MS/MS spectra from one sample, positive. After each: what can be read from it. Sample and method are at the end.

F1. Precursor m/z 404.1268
256.064	100
166.087	56	C9H12NO2+
226.110	23	C11H16NO4+
149.071	16	C8H9N2O+
209.108	15	C14H13N2+
238.062	14	C13H8N3O2+
196.044	10	C9H10NO2S+
301.118	10	C16H17N2O4+
178.036	10
134.050	8
179.024	8
359.009	8
210.112	8
257.068	8
350.945	7
322.862	6
171.071	6
127.974	6
268.921	6
166.051	5	C8H8NO3+
397.148	5
Best ion formula, uncertain: C19H22N3O5S+. (p = 0.51). RT = 3.1 min.
Candidates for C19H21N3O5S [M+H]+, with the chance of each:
  CCOC(=O)c1cnc(CS(=O)c2nc3ccc(OC)cc3[nH]2)c(C)c1OC (in silico), p=11%
  none of these, p=89%

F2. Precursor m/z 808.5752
184.075	100
808.578	33
749.504	18
626.523	17
625.523	14
239.054	9
549.220	8
750.501	7	C40H74NNaO8P+ (loss of C4H10)
124.036	7	C4H7NNaO2+
183.035	7
457.274	7
352.165	7	C16H28NNaO4P+
537.810	7
603.532	6
592.328	6
603.297	6
542.740	6
503.776	6
750.570	6
183.153	5
460.120	5
629.264	5
648.007	5
704.578	5
725.096	5
729.500	5
793.380	5
146.984	5
516.624	5
777.346	5
355.171	5
498.677	5
593.593	5	C39H77O3+
751.511	5
185.076	5
473.821	5
Ion formula C44H84NNaO8P+; adduct and structure open. Likely class: Glycerophospholipids. This ion alone may not settle the call. (p = 0.95). RT = 4.6 min

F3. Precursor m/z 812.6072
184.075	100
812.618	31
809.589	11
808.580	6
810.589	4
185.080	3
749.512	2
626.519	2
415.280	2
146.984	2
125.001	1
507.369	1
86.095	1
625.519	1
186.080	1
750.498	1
Likely formula C46H86NO8P ([M+H]+, ion C46H87NO8P+). Likely class: Glycerophospholipids. (p = 0.97). RT = 5.1 min

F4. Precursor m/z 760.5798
184.074	100	C5H15NO4P+
760.587	30	precursor
185.080	9
758.587	3
560.120	1
Likely formula C42H82NO8P ([M+H]+, ion C42H83NO8P+). Likely class: Glycerophospholipids. (p = 0.96). RT = 5.2 min

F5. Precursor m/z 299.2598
257.249	100	C16H33O2+ (loss of C2H2O)
275.262	23
281.251	23	C18H33O2+ (loss of H2O)
89.059	18
97.102	18	C7H13+
81.069	17	C6H9+
239.233	17
155.143	16	C10H19O+
109.103	13	C8H13+
258.252	13
85.064	12	C5H9O+
98.109	11
125.130	10
83.084	10	C6H11+
200.108	10
95.086	9	C7H11+
245.229	8	C18H29+ (loss of 3 H2O)
263.232	8
167.182	8	C12H23+
121.099	8
283.035	8
165.136	7
151.146	7
188.163	7
299.262	7	precursor
139.151	7	C10H19+
153.125	6
142.135	5
208.179	4
Best ion formula, uncertain: C18H35O3+. (p = 0.86). RT = 5.5 min

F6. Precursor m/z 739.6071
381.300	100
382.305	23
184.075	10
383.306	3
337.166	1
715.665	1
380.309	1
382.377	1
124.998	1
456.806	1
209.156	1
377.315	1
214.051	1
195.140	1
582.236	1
Ion formula C42H84NaO8+; adduct and structure open. (p = 0.96). RT = 5.5 min

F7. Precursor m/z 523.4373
503.411	100
505.424	83	C32H57O4+ (loss of H2O)
467.388	31
487.416	29	C32H55O3+ (loss of 2 H2O)
504.417	27
521.425	25
405.373	24	C27H49O2+
279.234	20	C18H31O2+
391.358	20	C26H47O2+
523.438	20	precursor
486.404	17
485.400	16
469.399	15
506.438	14
521.305	14
223.171	13	C14H23O2+
113.097	12	C7H13O+
343.302	12
389.342	11	C26H45O2+
521.354	10
81.070	10	C6H9+
149.133	10	C11H17+
147.122	9
479.273	9
347.308	9
409.406	9	C27H53O2+
151.111	9
419.308	9
387.327	8
245.225	8	C18H29+
267.211	8	C20H27+
217.165	8
97.099	8
379.285	8	C23H39O4+
87.044	7	C4H7O2+
249.222	7	C17H29O+
Precursor ion composition C32H59O5+; no structure assigned. RT = 5.6 min

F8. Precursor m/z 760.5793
184.075	100	C5H15NO4P+
760.583	39	precursor
185.078	7
591.462	4
758.552	3
639.463	3
125.001	2
614.205	1
641.474	1
186.082	1
587.277	1
741.621	1
338.284	1
407.295	1
758.840	1
627.431	1
265.115	1
647.566	1
268.193	1
573.416	1
601.246	1
545.280	1
577.527	1
643.438	1
336.328	1
444.309	1
593.141	1
597.446	1
351.183	1
Likely formula C42H82NO8P ([M+H]+, ion C42H83NO8P+). Likely class: Glycerophospholipids. (p = 0.96). RT = 5.8 min

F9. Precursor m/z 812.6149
184.074	100	C5H15NO4P+
812.612	52	precursor
185.078	5
809.585	5
808.579	5
810.602	4
647.562	2
626.522	1
124.999	1
750.507	1
Level 3: PC 38:3 | C46H86NO8P | [M+H]+. RT = 6.0 min

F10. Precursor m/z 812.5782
184.075	100	C5H15NO4P+
185.079	5
808.582	4
809.585	4
810.604	3
647.562	2
750.513	2
625.521	2
751.514	1
125.003	1
146.984	1
186.078	1
Best ion formula, uncertain: C45H83NO9P+. RT = 6.1 min

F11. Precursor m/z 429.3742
429.374	100	precursor
165.092	45	C10H13O2+
166.097	9
163.113	8	C11H15O+
191.107	7	C12H15O2+
177.092	7	C11H13O2+
205.124	6	C13H17O2+
289.221	5	C19H29O2+
402.345	3
219.141	3	C14H19O2+
233.154	3	C15H21O2+
175.120	2
411.366	2	C29H47O+ (loss of H2O)
85.102	2	C6H13+
151.075	2	C9H11O2+
217.159	2
189.126	2
137.133	2
201.126	2
359.295	2
412.359	2
427.194	2
245.156	2
151.150	2
165.029	2
177.129	2
206.140	2
387.344	2
334.274	1
81.071	1
95.085	1
190.090	1
173.134	1
414.710	1
203.147	1
113.135	1
Best ion formula, uncertain: C29H49O2+. (p = 0.83). RT = 6.6 min

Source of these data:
Source: Homo sapiens
Mass spectrometer: maXis
Study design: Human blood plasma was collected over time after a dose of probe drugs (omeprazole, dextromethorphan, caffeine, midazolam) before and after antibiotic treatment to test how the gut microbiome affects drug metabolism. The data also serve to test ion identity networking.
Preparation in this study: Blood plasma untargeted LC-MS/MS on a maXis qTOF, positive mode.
Clinical group: after antibiotics
Material: blood plasma
Method: LC-MS/MS positive mode maXis
Treatment: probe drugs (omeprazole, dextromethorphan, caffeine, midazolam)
Time: 120 min after dosing
Study: INN - Drug Metabolism Blood
Accession: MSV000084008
